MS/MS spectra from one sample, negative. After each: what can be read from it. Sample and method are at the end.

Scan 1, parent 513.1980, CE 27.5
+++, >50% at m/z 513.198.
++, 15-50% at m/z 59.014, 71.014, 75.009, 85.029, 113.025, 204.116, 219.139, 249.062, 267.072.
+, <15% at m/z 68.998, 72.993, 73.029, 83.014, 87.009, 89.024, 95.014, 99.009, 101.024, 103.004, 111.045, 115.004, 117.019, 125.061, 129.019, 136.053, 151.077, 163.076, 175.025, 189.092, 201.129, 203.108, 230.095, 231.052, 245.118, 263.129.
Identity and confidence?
Ion formula C24H33O12-; adduct and structure open. Class: Prenol lipids. Estimated probability 1.00.
Fragment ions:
59.014 = C2H3O2-
68.998 = C3HO2-
71.014 = C3H3O2-
72.993 = C2HO3-
73.029 = C3H5O2-
75.009 = C2H3O3-
83.014 = C4H3O2-
85.029 = C4H5O2-
87.009 = C3H3O3-
89.024 = C3H5O3-
95.014 = C5H3O2-
99.009 = C4H3O3-
101.024 = C4H5O3-
103.004 = C3H3O4-
111.045 = C6H7O2-
113.025 = C5H5O3-
115.004 = C4H3O4-
117.019 = C4H5O4-
125.061 = C7H9O2-
129.019 = C5H5O4-
151.077 = C9H11O2-
163.076 = C10H11O2-
175.025 = C6H7O6-
189.092 = C12H13O2-
201.129 = C14H17O-
203.108 = C13H15O2-
204.116 = C13H16O2-•
219.139 = C14H19O2-
245.118 = C15H17O3-
249.062 = C9H13O8-
263.129 = C15H19O4-
267.072 = C9H15O9-
513.198 = C24H33O12- precursor

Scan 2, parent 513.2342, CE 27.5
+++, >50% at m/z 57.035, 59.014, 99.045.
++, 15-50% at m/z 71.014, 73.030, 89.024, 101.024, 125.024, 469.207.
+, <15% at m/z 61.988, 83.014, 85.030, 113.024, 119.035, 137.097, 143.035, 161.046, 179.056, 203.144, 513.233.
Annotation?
Ion C25H37O11-, likely [M-H]- of C25H38O11; structure open. Estimated probability 0.99.
Fragment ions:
57.035 = C3H5O-
59.014 = C2H3O2-
71.014 = C3H3O2-
73.030 = C3H5O2-
83.014 = C4H3O2-
85.030 = C4H5O2-
89.024 = C3H5O3-
99.045 = C5H7O2-
101.024 = C4H5O3-
113.024 = C5H5O3-
119.035 = C4H7O4-
125.024 = C6H5O3-
137.097 = C9H13O-
143.035 = C6H7O4-
161.046 = C6H9O5-
469.207 = C23H33O10- (C2H4O lost)
513.233 = C25H37O11- precursor
Ranked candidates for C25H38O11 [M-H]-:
CC1=CC(=O)CC(C)(C)C1C=CC(C)OC1OC(COC(=O)CC(C)(O)CC(=O)O)C(O)C(O)C1O (in silico) (6%)
CC1=CC(=O)CC(C)(C)C1C=CC(C)OC1OC(CO)C(O)C(OC(=O)CC(C)(O)CC(=O)O)C1O (in silico) (5%)
none of these (89%)

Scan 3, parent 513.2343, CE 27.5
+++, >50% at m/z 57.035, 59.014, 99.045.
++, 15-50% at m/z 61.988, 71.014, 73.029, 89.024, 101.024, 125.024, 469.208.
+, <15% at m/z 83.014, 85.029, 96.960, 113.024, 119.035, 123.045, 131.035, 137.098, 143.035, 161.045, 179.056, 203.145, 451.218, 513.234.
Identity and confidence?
Ion formula C25H37O11-; adduct and structure open. Estimated probability 1.00.
Fragment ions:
57.035 = C3H5O-
59.014 = C2H3O2-
71.014 = C3H3O2-
73.029 = C3H5O2-
83.014 = C4H3O2-
85.029 = C4H5O2-
89.024 = C3H5O3-
99.045 = C5H7O2-
101.024 = C4H5O3-
113.024 = C5H5O3-
119.035 = C4H7O4-
125.024 = C6H5O3-
137.098 = C9H13O-
143.035 = C6H7O4-
161.045 = C6H9O5-
469.208 = C23H33O10- (C2H4O lost)
513.234 = C25H37O11- precursor

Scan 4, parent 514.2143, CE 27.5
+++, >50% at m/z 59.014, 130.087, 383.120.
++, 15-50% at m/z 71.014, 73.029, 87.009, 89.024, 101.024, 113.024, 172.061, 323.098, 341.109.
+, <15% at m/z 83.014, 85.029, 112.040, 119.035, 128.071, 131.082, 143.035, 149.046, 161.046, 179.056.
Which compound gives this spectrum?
Ion formula C20H36NO14-; adduct and structure open. Estimated probability 0.94.
Fragment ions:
59.014 = C2H3O2-
71.014 = C3H3O2-
73.029 = C3H5O2-
83.014 = C4H3O2-
85.029 = C4H5O2-
87.009 = C3H3O3-
89.024 = C3H5O3-
101.024 = C4H5O3-
112.040 = C5H6NO2-
113.024 = C5H5O3-
119.035 = C4H7O4-
128.071 = C6H10NO2-
130.087 = C6H12NO2-
143.035 = C6H7O4-
149.046 = C5H9O5-
161.046 = C6H9O5-
172.061 = C7H10NO4-
179.056 = C6H11O6-
323.098 = C12H19O10- (C8H17NO4 lost)
341.109 = C12H21O11- (C8H15NO3 lost)
383.120 = C14H23O12- (C6H13NO2 lost)

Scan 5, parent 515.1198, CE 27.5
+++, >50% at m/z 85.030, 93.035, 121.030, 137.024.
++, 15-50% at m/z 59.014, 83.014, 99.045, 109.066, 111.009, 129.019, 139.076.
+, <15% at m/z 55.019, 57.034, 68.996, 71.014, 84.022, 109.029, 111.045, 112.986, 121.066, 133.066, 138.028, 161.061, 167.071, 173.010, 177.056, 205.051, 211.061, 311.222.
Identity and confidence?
Ion C25H23O12-, likely [M-H]- of C25H24O12; structure open. Estimated probability 0.82.
Fragment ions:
55.019 = C3H3O-
57.034 = C3H5O-
59.014 = C2H3O2-
71.014 = C3H3O2-
83.014 = C4H3O2-
85.030 = C4H5O2-
93.035 = C6H5O-
99.045 = C5H7O2-
109.029 = C6H5O2-
109.066 = C7H9O-
111.009 = C5H3O3-
111.045 = C6H7O2-
121.030 = C7H5O2-
121.066 = C8H9O-
129.019 = C5H5O4-
137.024 = C7H5O3-
139.076 = C8H11O2-
167.071 = C9H11O3-
205.051 = C11H9O4-
211.061 = C10H11O5-

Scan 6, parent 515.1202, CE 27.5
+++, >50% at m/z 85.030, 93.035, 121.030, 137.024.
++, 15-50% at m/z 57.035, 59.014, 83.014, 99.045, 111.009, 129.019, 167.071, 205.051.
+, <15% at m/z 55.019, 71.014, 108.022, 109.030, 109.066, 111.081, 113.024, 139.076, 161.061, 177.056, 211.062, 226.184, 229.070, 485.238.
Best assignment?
Ion C25H23O12-, likely [M-H]- of C25H24O12; structure open. Estimated probability 0.83.
Fragment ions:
57.035 = C3H5O-
59.014 = C2H3O2-
71.014 = C3H3O2-
83.014 = C4H3O2-
85.030 = C4H5O2-
93.035 = C6H5O-
99.045 = C5H7O2-
109.030 = C6H5O2-
109.066 = C7H9O-
111.009 = C5H3O3-
111.081 = C7H11O-
113.024 = C5H5O3-
121.030 = C7H5O2-
129.019 = C5H5O4-
137.024 = C7H5O3-
139.076 = C8H11O2-
167.071 = C9H11O3-
177.056 = C10H9O3-
205.051 = C11H9O4-

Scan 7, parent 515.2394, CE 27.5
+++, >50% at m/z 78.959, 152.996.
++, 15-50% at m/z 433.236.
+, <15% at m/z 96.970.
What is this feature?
No annotation.

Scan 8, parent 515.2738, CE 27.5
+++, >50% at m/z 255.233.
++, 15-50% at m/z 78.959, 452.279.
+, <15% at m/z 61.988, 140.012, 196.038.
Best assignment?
Unassigned.

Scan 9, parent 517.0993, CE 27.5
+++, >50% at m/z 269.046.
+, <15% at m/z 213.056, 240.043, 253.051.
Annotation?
Ion C24H21O13-, likely [M-H]- of C24H22O13; structure open. Estimated probability 0.97.
Fragment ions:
269.046 = C15H9O5-

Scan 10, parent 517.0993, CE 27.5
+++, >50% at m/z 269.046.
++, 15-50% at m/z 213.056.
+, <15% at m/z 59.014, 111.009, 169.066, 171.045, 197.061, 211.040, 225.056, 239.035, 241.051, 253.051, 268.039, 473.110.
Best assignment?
Ion C24H21O13-, likely [M-H]- of C24H22O13; structure open. Estimated probability 0.95.
Fragment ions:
59.014 = C2H3O2-
169.066 = C12H9O-
171.045 = C11H7O2-
197.061 = C13H9O2-
211.040 = C13H7O3-
213.056 = C13H9O3-
241.051 = C14H9O4-
253.051 = C15H9O4-
269.046 = C15H9O5-
473.110 = C23H21O11- (CO2 lost)

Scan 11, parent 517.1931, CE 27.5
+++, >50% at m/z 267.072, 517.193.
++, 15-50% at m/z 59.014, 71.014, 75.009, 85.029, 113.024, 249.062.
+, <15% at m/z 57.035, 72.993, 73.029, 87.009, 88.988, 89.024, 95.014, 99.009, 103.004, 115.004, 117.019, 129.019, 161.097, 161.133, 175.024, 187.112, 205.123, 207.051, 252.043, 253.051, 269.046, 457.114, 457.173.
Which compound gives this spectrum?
Ion formula C23H33O13-; adduct and structure open. Estimated probability 1.00.
Fragment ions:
57.035 = C3H5O-
59.014 = C2H3O2-
71.014 = C3H3O2-
72.993 = C2HO3-
75.009 = C2H3O3-
85.029 = C4H5O2-
87.009 = C3H3O3-
88.988 = C2HO4-
89.024 = C3H5O3-
95.014 = C5H3O2-
99.009 = C4H3O3-
103.004 = C3H3O4-
113.024 = C5H5O3-
115.004 = C4H3O4-
117.019 = C4H5O4-
129.019 = C5H5O4-
161.097 = C11H13O-
175.024 = C6H7O6-
187.112 = C13H15O-
249.062 = C9H13O8-
252.043 = C15H8O4-•
253.051 = C15H9O4-
267.072 = C9H15O9-
517.193 = C23H33O13- precursor

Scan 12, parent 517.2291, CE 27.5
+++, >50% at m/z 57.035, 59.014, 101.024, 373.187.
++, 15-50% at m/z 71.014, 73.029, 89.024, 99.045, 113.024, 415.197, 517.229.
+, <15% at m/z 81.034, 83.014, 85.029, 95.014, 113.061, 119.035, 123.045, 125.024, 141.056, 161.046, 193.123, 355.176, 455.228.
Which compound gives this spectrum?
Ion formula C24H37O12-; adduct and structure open. Estimated probability 1.00.
Fragment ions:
57.035 = C3H5O-
59.014 = C2H3O2-
71.014 = C3H3O2-
73.029 = C3H5O2-
83.014 = C4H3O2-
85.029 = C4H5O2-
89.024 = C3H5O3-
99.045 = C5H7O2-
101.024 = C4H5O3-
113.024 = C5H5O3-
113.061 = C6H9O2-
119.035 = C4H7O4-
123.045 = C7H7O2-
125.024 = C6H5O3-
161.046 = C6H9O5-
193.123 = C12H17O2-
373.187 = C18H29O8- (C6H8O4 lost)
415.197 = C20H31O9- (C4H6O3 lost)
455.228 = C23H35O9- (CH2O3 lost)
517.229 = C24H37O12- precursor

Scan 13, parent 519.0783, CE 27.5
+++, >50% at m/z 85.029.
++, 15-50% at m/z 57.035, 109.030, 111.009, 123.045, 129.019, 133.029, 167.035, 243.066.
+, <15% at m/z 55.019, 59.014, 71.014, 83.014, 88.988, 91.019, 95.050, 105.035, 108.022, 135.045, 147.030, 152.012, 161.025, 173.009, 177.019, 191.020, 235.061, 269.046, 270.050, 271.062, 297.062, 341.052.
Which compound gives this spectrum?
Ion C23H19O14-, likely [M-H]- of C23H20O14; structure open. Estimated probability 0.99.
Fragment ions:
55.019 = C3H3O-
57.035 = C3H5O-
59.014 = C2H3O2-
71.014 = C3H3O2-
83.014 = C4H3O2-
85.029 = C4H5O2-
105.035 = C7H5O-
109.030 = C6H5O2-
111.009 = C5H3O3-
123.045 = C7H7O2-
129.019 = C5H5O4-
133.029 = C8H5O2-
135.045 = C8H7O2-
147.030 = C5H7O5-
167.035 = C8H7O4-
173.009 = C6H5O6-
177.019 = C9H5O4-
191.020 = C6H7O7-
235.061 = C12H11O5-
243.066 = C14H11O4-
269.046 = C15H9O5-
271.062 = C15H11O5-
341.052 = C14H13O10- (C9H6O4 lost)

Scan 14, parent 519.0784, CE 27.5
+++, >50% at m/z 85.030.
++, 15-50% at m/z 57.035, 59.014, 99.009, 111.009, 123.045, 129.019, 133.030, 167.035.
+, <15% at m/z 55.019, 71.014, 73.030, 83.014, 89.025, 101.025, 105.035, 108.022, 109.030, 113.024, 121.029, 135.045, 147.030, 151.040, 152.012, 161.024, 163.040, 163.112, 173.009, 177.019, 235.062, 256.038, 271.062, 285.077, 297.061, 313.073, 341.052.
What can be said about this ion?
Ion C23H19O14-, likely [M-H]- of C23H20O14; structure open. Estimated probability 0.98.
Fragment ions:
57.035 = C3H5O-
59.014 = C2H3O2-
71.014 = C3H3O2-
73.030 = C3H5O2-
83.014 = C4H3O2-
85.030 = C4H5O2-
89.025 = C3H5O3-
99.009 = C4H3O3-
101.025 = C4H5O3-
105.035 = C7H5O-
109.030 = C6H5O2-
111.009 = C5H3O3-
113.024 = C5H5O3-
121.029 = C7H5O2-
123.045 = C7H7O2-
129.019 = C5H5O4-
133.030 = C8H5O2-
135.045 = C8H7O2-
147.030 = C5H7O5-
151.040 = C8H7O3-
161.024 = C9H5O3-
163.040 = C9H7O3-
167.035 = C8H7O4-
173.009 = C6H5O6-
177.019 = C9H5O4-
235.062 = C12H11O5-
285.077 = C16H13O5-
297.061 = C13H13O8-
313.073 = C17H13O6-
341.052 = C14H13O10- (C9H6O4 lost)

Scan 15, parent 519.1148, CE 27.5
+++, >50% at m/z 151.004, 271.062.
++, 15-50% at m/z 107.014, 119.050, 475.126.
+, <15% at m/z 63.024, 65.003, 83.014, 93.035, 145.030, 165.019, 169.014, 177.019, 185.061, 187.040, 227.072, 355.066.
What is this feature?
Ion formula C24H23O13-; adduct and structure open. Class: Flavonoids. Estimated probability 1.00.
Fragment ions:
63.024 = C5H3-
65.003 = C4HO-
83.014 = C4H3O2-
93.035 = C6H5O-
119.050 = C8H7O-
145.030 = C9H5O2-
165.019 = C8H5O4-
169.014 = C7H5O5-
177.019 = C9H5O4-
185.061 = C12H9O2-
187.040 = C11H7O3-
227.072 = C14H11O3-
271.062 = C15H11O5-
355.066 = C15H15O10- (C9H8O3 lost)
475.126 = C23H23O11- (CO2 lost)

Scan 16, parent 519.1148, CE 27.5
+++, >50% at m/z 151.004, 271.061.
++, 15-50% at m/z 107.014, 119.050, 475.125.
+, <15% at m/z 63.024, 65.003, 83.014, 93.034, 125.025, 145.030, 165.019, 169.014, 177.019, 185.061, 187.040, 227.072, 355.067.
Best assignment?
Ion formula C24H23O13-; adduct and structure open. Class: Flavonoids. Estimated probability 1.00.
Fragment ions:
63.024 = C5H3-
65.003 = C4HO-
83.014 = C4H3O2-
93.034 = C6H5O-
119.050 = C8H7O-
145.030 = C9H5O2-
165.019 = C8H5O4-
169.014 = C7H5O5-
177.019 = C9H5O4-
185.061 = C12H9O2-
187.040 = C11H7O3-
227.072 = C14H11O3-
271.061 = C15H11O5-
355.067 = C15H15O10- (C9H8O3 lost)
475.125 = C23H23O11- (CO2 lost)

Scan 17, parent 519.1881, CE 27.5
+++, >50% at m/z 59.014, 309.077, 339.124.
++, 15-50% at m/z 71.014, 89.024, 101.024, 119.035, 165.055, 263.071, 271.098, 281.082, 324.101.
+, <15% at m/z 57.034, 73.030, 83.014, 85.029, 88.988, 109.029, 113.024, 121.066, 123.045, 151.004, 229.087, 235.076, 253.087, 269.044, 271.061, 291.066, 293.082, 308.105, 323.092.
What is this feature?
Ion C26H31O11-, likely [M-H]- of C26H32O11; structure open. Estimated probability 0.95.
Fragment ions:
59.014 = C2H3O2-
71.014 = C3H3O2-
85.029 = C4H5O2-
89.024 = C3H5O3-
101.024 = C4H5O3-
109.029 = C6H5O2-
113.024 = C5H5O3-
119.035 = C4H7O4-
121.066 = C8H9O-
123.045 = C7H7O2-
165.055 = C9H9O3-
235.076 = C16H11O2-
253.087 = C16H13O3-
263.071 = C17H11O3-
269.044 = C15H9O5-
271.061 = C15H11O5-
271.098 = C16H15O4-
281.082 = C17H13O4-
293.082 = C18H13O4-
309.077 = C18H13O5-
323.092 = C19H15O5- (C7H16O6 lost)
324.101 = C19H16O5-•
339.124 = C20H19O5- (C6H12O6 lost)

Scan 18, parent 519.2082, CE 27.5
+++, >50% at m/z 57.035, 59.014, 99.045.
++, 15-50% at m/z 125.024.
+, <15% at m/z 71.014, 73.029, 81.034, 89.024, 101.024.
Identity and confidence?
Ion formula C23H35O13-; adduct and structure open. Estimated probability 1.00.
Fragment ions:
57.035 = C3H5O-
59.014 = C2H3O2-
71.014 = C3H3O2-
89.024 = C3H5O3-
99.045 = C5H7O2-
101.024 = C4H5O3-
125.024 = C6H5O3-

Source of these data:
Organism listed for the study: Glycine max
Instrument: Q Exactive
Dataset: Reference metabolome of Glycine max, several tissues, redundant spectra removed
